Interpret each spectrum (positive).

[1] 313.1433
65.040/229
91.055/7271 (C7H7+)
149.023/10000 (C8H5O3+)
205.086/2769 (C12H13O3+)
239.070/416 (C15H11O3+)
313.144/3689 (C19H21O4+ precursor)
Interpretation: Ion formula C19H21O4+; adduct and structure open. Class: Benzene and substituted derivatives. Estimated probability 1.00. Elutes at 1.1 min.

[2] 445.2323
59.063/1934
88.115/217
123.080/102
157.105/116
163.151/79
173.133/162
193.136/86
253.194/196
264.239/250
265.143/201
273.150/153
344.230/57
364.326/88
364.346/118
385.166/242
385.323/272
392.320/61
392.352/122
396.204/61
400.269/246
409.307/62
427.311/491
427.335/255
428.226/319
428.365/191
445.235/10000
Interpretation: Unassigned. Elutes at 1.1 min.

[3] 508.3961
119.085/373
123.116/292
187.145/299
205.162/567
223.170/1466 (C14H23O2+)
230.249/669 (C14H32NO+)
249.183/911 (C16H25O2+)
267.200/446
313.286/338
317.246/389
327.239/476
331.263/447 (C22H35O2+)
341.237/328
341.254/303
343.268/455
355.273/257
357.277/310
359.263/1146
361.237/300
363.244/521
363.270/390
375.293/476
377.265/2292
403.358/980 (C27H47O2+)
409.334/331
413.352/389
427.350/424
431.354/652 (C28H47O3+)
437.340/1909 (C30H45O2+)
455.349/3000 (C30H47O3+)
455.379/379
472.403/416
473.361/10000 (C30H49O4+)
490.350/302
491.209/484
491.377/7578
Interpretation: C30H54NO5+; most likely C30H50O5 as [M+NH4]+. No structure assigned. Estimated probability 0.96. Elutes at 1.2 min.

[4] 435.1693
82.991/114
83.050/148
117.010/687
129.009/112
135.021/180
147.020/632 (C5H8O3P+)
159.020/199 (C6H8O3P+)
165.030/1174 (C5H10O4P+)
183.041/2118
215.084/111
229.002/4785 (C5H11O6P2+)
361.091/136
379.107/1082 (C15H25O7P2+)
417.154/263
417.341/125
435.169/10000 (C19H33O7P2+ precursor)
Interpretation: C19H33O7P2+; most likely C19H32O7P2 as [M+H]+. No structure assigned. Class: Benzene and substituted derivatives. Estimated probability 0.94. Elutes at 1.9 min.
Chance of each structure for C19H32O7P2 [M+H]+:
- CC(C)(C)c1ccc(OP2OCC(CO)(COP(O)O)CO2)c(C(C)(C)C)c1 (in silico) 0.20
- none of these 0.80

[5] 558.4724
165.162/223
179.141/205
189.164/601 (C14H21+)
193.159/216
207.174/714 (C14H23O+)
225.183/748
245.226/980 (C18H29+)
253.252/262
261.208/515
263.236/2010 (C18H31O+)
281.248/10000 (C18H33O2+)
299.259/2810 (C18H35O3+)
317.269/6836 (C18H37O4+)
459.420/225
469.403/283
487.417/519 (C32H55O3+)
505.424/2310 (C32H57O4+)
523.433/5239 (C32H59O5+)
541.446/3577 (C32H61O6+)
558.471/5815 (C32H64NO6+ precursor)
Interpretation: Ion formula probably C32H64NO6+. Estimated probability 0.89. Elutes at 1.9 min.

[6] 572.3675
104.108/117 (C5H14NO+)
125.001/58
184.074/2612 (C5H15NO4P+)
519.416/75
537.417/103
554.357/492 (C30H53NO6P+)
555.423/137
572.370/10000 (C30H55NO7P+ precursor)
Interpretation: Lipid: LPC 22:4 (C30H54NO7P, [M+H]+). Elutes at 1.7 min.

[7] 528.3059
59.063/393
104.108/89
121.102/77
135.116/76
157.100/104
213.148/121
231.160/177 (C12H23O4+)
279.232/223 (C18H31O2+)
295.228/76
301.144/76
339.284/115
356.296/200 (C24H38NO+)
387.290/3772 (C25H39O3+)
415.201/80
447.383/104
465.413/125
469.291/182
475.376/162
475.396/79
493.385/437
510.251/82
510.297/760 (C27H45NO6P+)
511.398/737
511.424/104
528.310/10000 (C27H47NO7P+ precursor)
Interpretation: [M+H]+ of LPE 22:5, C27H46NO7P (rule-based lipid annotation). The chain is known only by its carbons and double bonds. Elutes at 1.5 min.

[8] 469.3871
85.030/170
121.101/179
133.102/174
135.116/150
147.115/166
149.136/180
175.148/145
245.225/202
263.236/335 (C18H31O+)
291.231/1184
303.257/143
309.243/325 (C19H33O3+)
331.338/248
335.290/172
349.164/244
349.346/652 (C24H45O+)
367.359/1190 (C24H47O2+)
379.337/160
397.347/1017 (C28H45O+)
405.376/474
415.356/6592 (C28H47O2+)
433.368/6919 (C28H49O3+)
451.380/1210 (C28H51O4+)
469.390/10000 (C28H53O5+ precursor)
Interpretation: C28H53O5+; most likely C28H52O5 as [M+H]+. No structure assigned. Estimated probability 0.87. Elutes at 1.4 min.

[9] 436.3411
107.089/447
119.087/293
133.088/451
135.116/454 (C10H15+)
161.127/434
165.087/659
175.103/323
183.115/264
187.148/401 (C14H19+)
203.185/348
209.161/283
211.149/284
217.056/288
251.207/851
261.038/987
275.199/729 (C18H27O2+)
279.234/326
281.220/491
303.227/298
341.272/271
355.309/276
359.294/1792 (C24H39O2+)
365.290/747
373.307/1550
373.323/472
376.948/379
377.124/616
377.137/379
383.293/4185 (C26H39O2+)
395.127/437
401.306/3326 (C26H41O3+)
418.346/399
419.315/10000 (C26H43O4+)
427.802/303
434.798/408
436.337/8834 (C26H46NO4+ precursor)
Interpretation: Ion formula C26H46NO4+; adduct and structure open. Estimated probability 0.97. Elutes at 1.1 min.

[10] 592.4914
265.218/299
279.229/1063
291.225/304
319.263/233
339.249/355
340.253/288
389.340/1601 (C26H45O2+)
403.355/1344 (C27H47O2+)
413.341/201
417.372/363
425.346/570
461.358/1298
475.384/449
521.428/397
521.451/304
539.442/1592 (C36H59O3+)
557.453/9025 (C36H61O4+)
575.354/387
575.463/10000 (C36H63O5+)
Interpretation: C36H66NO5+; most likely C36H62O5 as [M+NH4]+. No structure assigned. Estimated probability 0.92. Elutes at 2.6 min.

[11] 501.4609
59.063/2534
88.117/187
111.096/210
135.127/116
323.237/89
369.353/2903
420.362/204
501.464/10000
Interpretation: No annotation. Elutes at 3.0 min.

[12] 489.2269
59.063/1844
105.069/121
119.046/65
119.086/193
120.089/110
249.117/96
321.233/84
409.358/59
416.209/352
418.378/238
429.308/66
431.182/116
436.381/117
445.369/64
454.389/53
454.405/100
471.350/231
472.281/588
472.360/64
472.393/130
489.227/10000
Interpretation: Not annotated. Elutes at 1.4 min.

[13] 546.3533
86.098/75
104.108/285 (C5H14NO+)
125.000/126
184.073/3562 (C5H15NO4P+)
528.342/1105 (C28H51NO6P+)
529.377/223
546.356/10000 (C28H53NO7P+ precursor)
Interpretation: LPC 20:3, C28H52NO7P, [M+H]+; lysophosphatidylcholine by its class-specific fragments. Elutes at 1.4 min.

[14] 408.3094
57.073/204
71.085/228
81.020/487
113.133/767 (C8H17+)
121.028/774 (C7H5O2+)
149.023/10000 (C8H5O3+)
167.028/826
167.035/300
192.129/333
195.123/714
220.169/267
221.180/1091
250.180/3149 (C15H24NO2+)
261.144/388
261.160/291
266.165/294
266.171/840
279.159/1542 (C16H23O4+)
327.164/326
362.298/686
367.299/461
373.316/696
390.312/356
391.285/7715 (C24H39O4+)
391.348/1282
406.297/363
408.312/6338 (C24H42NO4+ precursor)
Interpretation: Ion formula C24H42NO4+; adduct and structure open. Class: Benzene and substituted derivatives. Estimated probability 0.99. Elutes at 3.1 min.

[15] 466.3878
95.086/420 (C7H11+)
191.147/341
199.156/348
213.050/449
223.169/602 (C14H23O2+)
235.142/378
235.156/372
236.152/1403
238.164/557
251.201/527 (C16H27O2+)
259.014/696
265.213/522
277.216/580 (C18H29O2+)
279.235/1164
305.213/344
305.247/387
307.265/583 (C20H35O2+)
317.260/746
319.265/412
329.248/357
332.146/689
333.266/337
346.202/367
357.276/605
361.270/515
371.325/380
385.332/338
387.329/865
389.333/1166
389.350/1649
395.332/944 (C28H43O+)
403.355/6069 (C27H47O2+)
413.341/8008 (C28H45O2+)
431.352/10000 (C28H47O3+)
449.362/8418 (C28H49O4+)
466.387/9868 (C28H52NO4+ precursor)
Interpretation: Ion formula C28H52NO4+; adduct and structure open. Estimated probability 1.00. Elutes at 1.8 min.

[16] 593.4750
277.217/152 (C18H29O2+)
279.228/240
280.235/75
291.233/94 (C19H31O2+)
295.225/62
312.226/55
313.248/53
319.209/64
339.252/57
373.351/68
387.358/67
389.342/139 (C26H45O2+)
390.334/61
391.346/66
391.359/111 (C26H47O2+)
401.345/86
403.360/389
404.367/99
415.356/71
417.367/55
421.357/103
447.356/74
461.366/116
462.369/86
504.450/61
521.441/64
522.452/55
533.333/74
533.353/289
539.449/100 (C36H59O3+)
540.447/153
557.458/660 (C36H61O4+)
558.460/1776 (C36H62O4+•)
575.465/2227 (C36H63O5+)
576.468/896
593.476/10000 (C36H65O6+ precursor)
Interpretation: Ion formula C36H65O6+; adduct and structure open. Class: Fatty Acyls. Estimated probability 0.94. Elutes at 2.4 min.

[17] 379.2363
100.113/649
101.073/222
105.035/271
157.031/331
176.060/514
177.070/381
203.071/798
204.077/1456
214.952/378
232.074/7671
250.085/10000 (C16H12NO2+ (piece *OC(=O)C(C#N)=C(c1ccccc1)c1ccccc1))
319.004/236
319.191/2869 (C22H25NO+•)
319.215/315
323.032/753
344.185/327
362.212/3164 (C24H28NO2+)
379.232/2734
Interpretation: Best structure, with high confidence: Octocrylene, CCCCC(CC)COC(=O)C(C#N)=C(c1ccccc1)c1ccccc1 (C24H27NO2, [M+NH4]+). Class: Benzene and substituted derivatives. Estimated probability 0.90. Elutes at 2.1 min.
Chance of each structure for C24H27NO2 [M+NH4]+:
- Octocrylene, CCCCC(CC)COC(=O)C(C#N)=C(c1ccccc1)c1ccccc1 0.90
- none of these 0.10

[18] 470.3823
88.113/745
99.081/298
102.131/384
119.090/370
121.110/462
161.137/457
247.247/377
273.271/594
279.233/734 (C18H31O2+)
281.240/302
291.238/545
291.271/828
303.225/417
305.248/489
307.267/1121
353.331/526
357.321/1019
371.338/1517
373.351/309
375.326/619 (C25H43O2+)
381.313/312
389.341/10000 (C26H45O2+)
391.354/790
392.370/1029
393.335/939 (C25H45O3+)
399.320/2966
406.380/403
407.356/1515
416.365/571
417.336/8037 (C27H45O3+)
434.365/1611 (C27H48NO3+)
435.349/9644 (C27H47O4+)
452.382/467
453.304/595
453.360/9927 (C27H49O5+)
470.386/4451 (C27H52NO5+ precursor)
Interpretation: Ion formula C27H52NO5+; adduct and structure open. Estimated probability 0.94. Elutes at 1.2 min.

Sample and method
Study organism: Homo sapiens
Method: reversed-phase LC-MS QTOF positive mode
Neuropathy: Neuropathy
Clinical group: Diabetic
Title: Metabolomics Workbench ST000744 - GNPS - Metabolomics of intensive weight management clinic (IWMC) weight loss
Tags: Metabolomics Workbench, ST000744, MS analysis
MassIVE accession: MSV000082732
